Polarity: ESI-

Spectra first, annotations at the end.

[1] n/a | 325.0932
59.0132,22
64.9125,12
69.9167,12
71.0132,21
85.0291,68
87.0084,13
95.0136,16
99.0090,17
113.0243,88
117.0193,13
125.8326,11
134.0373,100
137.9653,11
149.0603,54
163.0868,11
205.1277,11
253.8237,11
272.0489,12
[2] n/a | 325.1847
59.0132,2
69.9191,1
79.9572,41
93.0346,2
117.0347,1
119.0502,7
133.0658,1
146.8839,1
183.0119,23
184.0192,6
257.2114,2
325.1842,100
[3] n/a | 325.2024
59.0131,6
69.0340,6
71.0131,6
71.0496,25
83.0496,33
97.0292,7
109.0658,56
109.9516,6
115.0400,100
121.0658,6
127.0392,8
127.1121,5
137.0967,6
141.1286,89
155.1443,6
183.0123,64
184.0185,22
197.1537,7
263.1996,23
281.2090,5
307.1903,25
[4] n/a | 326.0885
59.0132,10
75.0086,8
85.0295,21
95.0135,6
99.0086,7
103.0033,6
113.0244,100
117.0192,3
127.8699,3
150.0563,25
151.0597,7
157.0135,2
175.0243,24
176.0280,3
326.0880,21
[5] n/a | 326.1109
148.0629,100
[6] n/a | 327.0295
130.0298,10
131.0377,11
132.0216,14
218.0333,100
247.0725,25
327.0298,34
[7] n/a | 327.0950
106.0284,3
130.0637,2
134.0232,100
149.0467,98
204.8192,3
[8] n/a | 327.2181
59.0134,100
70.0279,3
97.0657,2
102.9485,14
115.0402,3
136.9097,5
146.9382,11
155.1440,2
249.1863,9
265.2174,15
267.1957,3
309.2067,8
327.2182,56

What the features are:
1 (325.0932): Ion C15H17O8-, likely [M-H]- of C15H18O8; structure open. Likely class: Organooxygen compounds.
Candidates for C15H18O8 [M-H]-, with the chance of each: 4-vinylguaiacol glucuronide, C=Cc1ccc(OC2OC(C(=O)O)C(O)C(O)C2O)c(OC)c1: 0.18; not listed: 0.82
2 (325.1847): Ion C18H29O3S-, likely [M-H]- of C18H30O3S; structure open.
Candidates for C18H30O3S [M-H]-, with the chance of each: 4-dodecan-3-ylbenzenesulfonic acid, CCCCCCCCCC(CC)c1ccc(S(=O)(=O)O)cc1: 0.14; 2-dodecan-3-ylbenzenesulfonic acid, CCCCCCCCCC(CC)c1ccccc1S(=O)(=O)O: 0.05; 4-dodecan-2-ylbenzenesulfonic acid, CCCCCCCCCCC(C)c1ccc(S(=O)(=O)O)cc1: 0.05; not listed: 0.76
3 (325.2024): Ion C18H29O5-, likely [M-H]- of C18H30O5; structure open. Confidence 0.99.
Candidates for C18H30O5 [M-H]-, with the chance of each: CCCCCCCC(=O)C1CCC(O)C1CC(=O)CCC(=O)O (in silico): 0.08; CCCCCCCC(=O)CCC1C(=O)CC(O)C1CCC(=O)O (in silico): 0.03; not listed: 0.89
4 (326.0885): Fragment formulas: 150.0563 C8H8NO2-, 113.0244 C5H5O3-. [M-H]- of Acetaminophen glucuronide (C14H17NO8); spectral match. CC(=O)Nc1ccc(OC2OC(C(=O)O)C(O)C(O)C2O)cc1 Isomers are not excluded.
5 (326.1109): Composition C12H16N5O6-; not identified further. Confidence 0.97.
Candidates for C11H15N5O4 [M+HCOO]-, with the chance of each: 1-Methyladenosine, Cn1cnc2c(ncn2C2OC(CO)C(O)C2O)c1=N: 0.30; N6-Methyladenosine, CNc1ncnc2c1ncn2C1OC(CO)C(O)C1O: 0.08; Cn1cnc(=N)c2ncn(C3OC(CO)C(O)C3O)c21: 0.03; not listed: 0.59
6 (327.0295): C12H11N2O7S- fits the precursor and fragments; [M-H]- of C12H12N2O7S. Structure not assigned.
7 (327.0950): Composition C12H15N4O7-; not identified further.
Candidates for C11H14N4O5 [M+HCOO]-, with the chance of each: 1-Methylinosine, Cn1cnc2c(ncn2C2OC(CO)C(O)C2O)c1=O: 0.30; 6-O-methylinosine, COc1ncnc2c1ncn2C1OC(CO)C(O)C1O: 0.06; not listed: 0.64
8 (327.2181): Ion C18H31O5-, likely [M-H]- of C18H32O5; structure open.
